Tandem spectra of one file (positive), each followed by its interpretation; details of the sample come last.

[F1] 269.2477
(269.2476 m/z, 100) <precursor>;(149.1328 m/z, 8);(135.1172 m/z, 12) <C10H15+ loss of C7H18O2>;(123.1171 m/z, 9) <C9H15+ loss of C8H18O2>;(121.1015 m/z, 8) <C9H13+ loss of C8H20O2>;(109.1014 m/z, 21) <C8H13+ loss of C9H20O2>
(107.0857 m/z, 8) <C8H11+ loss of C9H22O2>;(97.1013 m/z, 12) <C7H13+ loss of C10H20O2>;(95.0856 m/z, 34) <C7H11+ loss of C10H22O2>;(93.0700 m/z, 8) <C7H9+ loss of C10H24O2>;(83.0857 m/z, 21) <C6H11+ loss of C11H22O2>;(81.0700 m/z, 30) <C6H9+ loss of C11H24O2>
(71.0858 m/z, 8) <C5H11+ loss of C12H22O2>;(71.0494 m/z, 7) <C4H7O+ loss of C13H26O>;(69.0702 m/z, 21) <C5H9+>;(67.0546 m/z, 12) <C5H7+>;(57.0704 m/z, 13) <C4H9+>;(55.0547 m/z, 9) <C4H7+>
Result: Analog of FA 18:1; mass difference -14.0157, -CH2. Formula C17H32O2, [M+H]+. Reads as one CH2 fewer (demethylated form or lower homolog). The formula is firmer than the structure. Retention time: 327 s.

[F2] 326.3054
(326.3054 m/z, 29) <precursor>;(291.2678 m/z, 30) <C20H35O+ loss of H2O + NH3>;(277.2166 m/z, 30);(133.1015 m/z, 26) <C10H13+ loss of C10H27NO2>;(123.1171 m/z, 35) <C9H15+>;(121.1015 m/z, 40) <C9H13+>
(111.1170 m/z, 37) <C8H15+>;(109.1014 m/z, 56) <C8H13+>;(97.1013 m/z, 74) <C7H13+>;(95.0856 m/z, 100) <C7H11+>;(93.0700 m/z, 30) <C7H9+>;(83.0857 m/z, 84) <C6H11+>
(81.0701 m/z, 90) <C6H9+>;(71.0858 m/z, 57) <C5H11+>;(69.0702 m/z, 87) <C5H9+>;(67.0546 m/z, 38) <C5H7+>;(57.0703 m/z, 63) <C4H9+>;(55.0547 m/z, 27) <C4H7+>
Result: The ion is C20H40NO2+. Confidence 1.00. Retention time: 330 s.

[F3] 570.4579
(371.2278 m/z, 16) <C16H35O9+ loss of C13H29N>;(327.2018 m/z, 3);(283.1751 m/z, 4);(177.1124 m/z, 18) <C8H17O4+>;(134.0896 m/z, 4);(133.0863 m/z, 57) <C6H13O3+>
(131.0707 m/z, 2);(90.0631 m/z, 5);(89.0598 m/z, 100) <C4H9O2+>;(87.0441 m/z, 5) <C4H7O2+>;(85.1013 m/z, 3);(71.0858 m/z, 4) <C5H11+>
(59.0496 m/z, 2);(57.0704 m/z, 4) <C4H9+>
Result: C29H64NO9+; most likely C29H60O9 as [M+NH4]+. No structure assigned. Class: Organooxygen compounds. Confidence 0.96. Retention time: 332 s.
Chance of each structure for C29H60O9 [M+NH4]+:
- CCCCCCCCCCCC(C)OCCOCCOCCOCCOCCOCCOCCOCCO (0.26)
- CCCCCCCCCCCCCOCCOCCOCCOCCOCCOCCOCCOCCO (0.14)
- CCCCCCCCCCC(CC)OCCOCCOCCOCCOCCOCCOCCOCCO (in silico) (0.04)
- CCCCCCC(CCCCCC)OCCOCCOCCOCCOCCOCCOCCOCCO (in silico) (0.03)
- none of these (0.53)

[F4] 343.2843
(298.2566 m/z, 17);(279.2323 m/z, 20) <C18H31O2+ loss of C2H8O2>;(240.2686 m/z, 25);(137.0967 m/z, 14) <C9H13O+>;(123.0807 m/z, 18) <C8H11O+>;(121.1015 m/z, 14) <C9H13+>
(111.1171 m/z, 20) <C8H15+>;(109.1014 m/z, 29) <C8H13+>;(97.1013 m/z, 29) <C7H13+>;(95.0856 m/z, 53) <C7H11+>;(93.0368 m/z, 16);(83.0857 m/z, 63) <C6H11+>
(81.0701 m/z, 40) <C6H9+>;(71.0859 m/z, 13) <C5H11+>;(69.0702 m/z, 100) <C5H9+>;(67.0546 m/z, 27) <C5H7+>;(57.0704 m/z, 39) <C4H9+>;(55.0548 m/z, 18) <C4H7+>
Result: C20H39O4+; most likely C20H38O4 as [M+H]+. No structure assigned. Confidence 0.81. Retention time: 337 s.

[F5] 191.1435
(191.1436 m/z, 100) <precursor>;(174.1359 m/z, 13);(173.1329 m/z, 99) <C13H17+ loss of H2O>;(150.0780 m/z, 11);(150.0665 m/z, 9);(149.0963 m/z, 14) <C10H13O+ loss of C3H6>
(149.0825 m/z, 11);(147.1172 m/z, 16) <C11H15+ loss of C2H4O>;(145.1017 m/z, 14) <C11H13+ loss of C2H6O>;(131.0859 m/z, 36) <C10H11+ loss of C3H8O>;(119.0858 m/z, 7) <C9H11+ loss of C4H8O>;(107.0857 m/z, 33) <C8H11+ loss of C5H8O>
(105.0700 m/z, 9) <C8H9+ loss of C5H10O>;(95.0856 m/z, 19) <C7H11+ loss of C6H8O>;(93.0700 m/z, 30) <C7H9+ loss of C6H10O>;(91.0542 m/z, 9) <C7H7+ loss of C6H12O>;(81.0701 m/z, 25) <C6H9+ loss of C7H10O>;(79.0545 m/z, 12) <C6H7+ loss of C7H12O>
Result: The ion is C13H19O+. Confidence 1.00. Retention time: 345 s.

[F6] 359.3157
(342.3095 m/z, 7);(341.3048 m/z, 63) <C21H41O3+ loss of H2O>;(212.0932 m/z, 6);(123.1169 m/z, 12) <C9H15+>;(111.1172 m/z, 10) <C8H15+>;(109.1015 m/z, 47) <C8H13+>
(98.0494 m/z, 6);(97.1013 m/z, 35) <C7H13+>;(95.0856 m/z, 81) <C7H11+>;(85.1014 m/z, 63) <C6H13+>;(83.0857 m/z, 30) <C6H11+>;(81.0700 m/z, 47) <C6H9+>
(72.8901 m/z, 7);(71.0858 m/z, 100) <C5H11+>;(69.0702 m/z, 27) <C5H9+>;(67.0546 m/z, 14) <C5H7+>;(57.0703 m/z, 81) <C4H9+>;(55.0548 m/z, 8) <C4H7+>
Result: Lipid MG 18:0 (C21H42O4, [M+H]+), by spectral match. Compound class: monoacylglycerol. Retention time: 351 s.

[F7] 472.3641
(283.1905 m/z, 5) <C16H27O4+ loss of C10H23NO2>;(172.0687 m/z, 8);(171.0654 m/z, 100) <C8H11O4+>;(154.0582 m/z, 5);(153.0549 m/z, 53) <C8H9O3+>;(135.0445 m/z, 7) <C8H7O2+>
(125.0601 m/z, 13) <C7H9O2+>;(81.0700 m/z, 3);(79.0544 m/z, 2);(71.0858 m/z, 6) <C5H11+>;(57.0703 m/z, 4)
Result: C26H50NO6+; most likely C26H46O6 as [M+NH4]+. No structure assigned. Confidence 0.93. Retention time: 354 s.

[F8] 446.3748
(429.3686 m/z, 36);(428.3650 m/z, 87) <C27H46N3O+ loss of H2O>;(206.1264 m/z, 2);(205.1228 m/z, 14) <C13H17O2+>;(189.0913 m/z, 2);(166.0943 m/z, 23)
(165.0914 m/z, 100) <C10H13O2+>;(164.0834 m/z, 46) <C10H12O2+•>;(136.0889 m/z, 2);(111.1172 m/z, 2);(109.1016 m/z, 3);(97.1014 m/z, 3)
(95.0856 m/z, 7) <C7H11+>;(83.0857 m/z, 6) <C6H11+>;(81.0701 m/z, 3);(71.0857 m/z, 2);(69.0703 m/z, 6) <C5H9+>;(57.0703 m/z, 5) <C4H9+>
Result: Formula C27H47N3O2 ([M+H]+), rings plus double bonds: 6. No structure assigned. Retention time: 355 s.

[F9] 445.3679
(428.3641 m/z, 19) <C29H48O2+•>;(427.3579 m/z, 3);(205.1230 m/z, 8) <C13H17O2+>;(191.1074 m/z, 3);(166.0947 m/z, 8);(165.0913 m/z, 100) <C10H13O2+>
(164.1074 m/z, 3);(164.0834 m/z, 11) <C10H12O2+•>;(163.1120 m/z, 6) <C11H15O+>;(149.0962 m/z, 5) <C10H13O+>;(109.1015 m/z, 3);(97.1013 m/z, 6) <C7H13+>
(95.0856 m/z, 8) <C7H11+>;(83.0857 m/z, 10) <C6H11+>;(81.0700 m/z, 6) <C6H9+>;(71.0857 m/z, 5) <C5H11+>;(69.0703 m/z, 11) <C5H9+>;(57.0704 m/z, 6) <C4H9+>
Result: The ion is C29H49O3+. Class: Prenol lipids. Confidence 1.00. Retention time: 358 s.

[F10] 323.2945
(323.2946 m/z, 12) <precursor>;(307.2998 m/z, 5);(289.2893 m/z, 5);(121.1015 m/z, 7) <C9H13+>;(114.0633 m/z, 7);(113.0599 m/z, 100) <C6H9O2+>
(111.1169 m/z, 8) <C8H15+>;(109.1014 m/z, 6) <C8H13+>;(101.0598 m/z, 6) <C5H9O2+>;(99.0442 m/z, 5) <C5H7O2+>;(97.1013 m/z, 15) <C7H13+>;(95.0855 m/z, 8) <C7H11+>
(85.1013 m/z, 8) <C6H13+>;(83.0857 m/z, 16) <C6H11+>;(81.0701 m/z, 8) <C6H9+>;(71.0859 m/z, 13) <C5H11+>;(69.0702 m/z, 16) <C5H9+>;(57.0704 m/z, 10) <C4H9+>
Result: The ion is C21H39O2+. Confidence 1.00. Retention time: 361 s.

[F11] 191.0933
(191.0932 m/z, 100) <precursor>;(174.0665 m/z, 10) <C9H8N3O+ loss of NH3>;(164.0933 m/z, 2);(151.0616 m/z, 8) <C6H7N4O+ loss of C3H4>;(150.1029 m/z, 4);(150.0773 m/z, 10)
(150.0665 m/z, 15) <C7H8N3O+ loss of C2H3N>;(149.0826 m/z, 11) <C7H9N4+ loss of C2H2O>;(149.0715 m/z, 3) <C8H9N2O+ loss of CH2N2>;(147.0919 m/z, 3);(140.8501 m/z, 2);(123.8447 m/z, 2)
(109.0767 m/z, 2) <C6H9N2+ loss of C3H2N2O>;(73.9484 m/z, 2);(62.0505 m/z, 2)
Result: Best ion formula, uncertain: C9H11N4O+. Confidence 0.63. Retention time: 362 s.

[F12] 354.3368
(354.3367 m/z, 46) <precursor>;(103.0755 m/z, 21) <C5H11O2+>;(97.1013 m/z, 4);(95.0855 m/z, 7) <C7H11+>;(89.0791 m/z, 3);(88.0758 m/z, 100) <C4H10NO+>
(87.0440 m/z, 2);(85.1012 m/z, 5) <C6H13+>;(83.0856 m/z, 4);(81.0700 m/z, 4) <C6H9+>;(71.0858 m/z, 5) <C5H11+>;(70.0654 m/z, 2)
(69.0702 m/z, 2);(59.0496 m/z, 6) <C3H7O+>;(57.0703 m/z, 11) <C4H9+>
Result: The ion is C22H44NO2+. Confidence 1.00. Retention time: 363 s.
Chance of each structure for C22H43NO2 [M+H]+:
- 1-morpholin-4-yloctadecan-1-one, CCCCCCCCCCCCCCCCCC(=O)N1CCOCC1 (0.17)
- none of these (0.83)

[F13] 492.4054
(492.4048 m/z, 8) <precursor>;(394.9040 m/z, 8);(386.7115 m/z, 7);(363.1718 m/z, 14);(327.7584 m/z, 7);(307.1096 m/z, 14)
(229.1790 m/z, 9);(211.1422 m/z, 6);(167.0343 m/z, 6) <C8H7O4+>;(149.0237 m/z, 54) <C8H5O3+>;(142.0856 m/z, 7);(99.1170 m/z, 8) <C7H15+>
(85.1013 m/z, 100) <C6H13+>;(84.0088 m/z, 6);(81.0701 m/z, 10) <C6H9+>;(71.0859 m/z, 81) <C5H11+>;(71.0234 m/z, 6);(57.0704 m/z, 57) <C4H9+>
Result: C30H54NO4+; most likely C30H50O4 as [M+NH4]+. No structure assigned. Class: Benzene and substituted derivatives. Confidence 0.91. Retention time: 379 s.
Chance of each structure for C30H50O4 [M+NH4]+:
- Diundecyl phthalate, CCCCCCCCCCCOC(=O)c1ccccc1C(=O)OCCCCCCCCCCC (0.15)
- bis(9-methyldecyl) benzene-1,2-dicarboxylate, CC(C)CCCCCCCCOC(=O)c1ccccc1C(=O)OCCCCCCCCC(C)C (0.11)
- 1-O-decyl 2-O-dodecyl benzene-1,2-dicarboxylate, CCCCCCCCCCCCOC(=O)c1ccccc1C(=O)OCCCCCCCCCC (0.04)
- none of these (0.70)

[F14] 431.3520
(431.3537 m/z, 16) <precursor>;(235.1325 m/z, 5) <C14H19O3+ loss of C14H28>;(221.1171 m/z, 8) <C13H17O3+>;(207.1019 m/z, 8) <C12H15O3+>;(193.0869 m/z, 8) <C11H13O3+>;(168.0739 m/z, 9)
(167.0705 m/z, 100) <C9H11O3+>;(165.0915 m/z, 6) <C10H13O2+>;(165.0546 m/z, 14) <C9H9O3+>;(151.0758 m/z, 18) <C9H11O2+>;(97.1015 m/z, 5) <C7H13+>;(95.0856 m/z, 7) <C7H11+>
(85.1013 m/z, 9) <C6H13+>;(83.0857 m/z, 5) <C6H11+>;(81.0701 m/z, 8) <C6H9+>;(71.0859 m/z, 22) <C5H11+>;(69.0702 m/z, 6) <C5H9+>;(57.0704 m/z, 26) <C4H9+>
Result: The ion is C28H47O3+. Confidence 0.99. Retention time: 392 s.

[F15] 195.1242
(195.1238 m/z, 61) <precursor>;(178.0980 m/z, 18) <C9H12N3O+ loss of NH3>;(154.1341 m/z, 6);(154.0978 m/z, 34) <C7H12N3O+ loss of C2H3N>;(153.1140 m/z, 17) <C7H13N4+ loss of C2H2O>;(153.0777 m/z, 7) <C6H9N4O+ loss of C3H6>
(150.1029 m/z, 20) <C8H12N3+ loss of CH3NO>;(137.1332 m/z, 27);(137.1079 m/z, 20) <C8H13N2+ loss of CH2N2O>;(137.0713 m/z, 25) <C7H9N2O+ loss of C2H6N2>;(136.0875 m/z, 100) <C7H10N3+ loss of C2H5NO>;(133.0864 m/z, 17)
(111.0920 m/z, 6) <C6H11N2+ loss of C3H4N2O>;(109.0763 m/z, 16) <C6H9N2+ loss of C3H6N2O>;(95.0856 m/z, 17) <C7H11+ loss of C2H4N4O>;(95.0605 m/z, 24) <C5H7N2+ loss of C4H8N2O>;(89.0598 m/z, 60);(59.0609 m/z, 14) <C2H7N2+ loss of C7H8N2O>
Result: The ion is C9H15N4O+. Another ion of the same compound would help confirm this. Confidence 0.96. Retention time: 439 s.

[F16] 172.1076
(131.0818 m/z, 15) <C5H11N2O2+ loss of C2H3N>;(128.1437 m/z, 13);(116.0709 m/z, 14) <C5H10NO2+ loss of C2H4N2>;(114.0916 m/z, 21) <C6H12NO+ loss of CH2N2O>;(113.0711 m/z, 50) <C5H9N2O+ loss of C2H5NO>;(112.0870 m/z, 12) <C5H10N3+ loss of C2H4O2>
(101.0711 m/z, 65) <C4H9N2O+ loss of C3H5NO>;(100.1122 m/z, 25) <C6H14N+ loss of CN2O2>;(95.0856 m/z, 18);(90.9767 m/z, 10);(87.0918 m/z, 19) <C4H11N2+ loss of C3H3NO2>;(85.0761 m/z, 32) <C4H9N2+ loss of C3H5NO2>
(74.0603 m/z, 14) <C3H8NO+ loss of C4H6N2O>;(72.0810 m/z, 12) <C4H10N+ loss of C3H4N2O2>;(72.0447 m/z, 16) <C3H6NO+ loss of C4H8N2O>;(71.0607 m/z, 37) <C3H7N2+ loss of C4H7NO2>;(60.0448 m/z, 21) <C2H6NO+ loss of C5H8N2O>;(59.0608 m/z, 100) <C2H7N2+ loss of C5H7NO2>
Result: The ion is C7H14N3O2+. Confidence 0.99. Retention time: 462 s.

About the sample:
Source: Mus musculus
Instrument: Q Exactive
Sample: time: 10 weeks; material: blood plasma
Project: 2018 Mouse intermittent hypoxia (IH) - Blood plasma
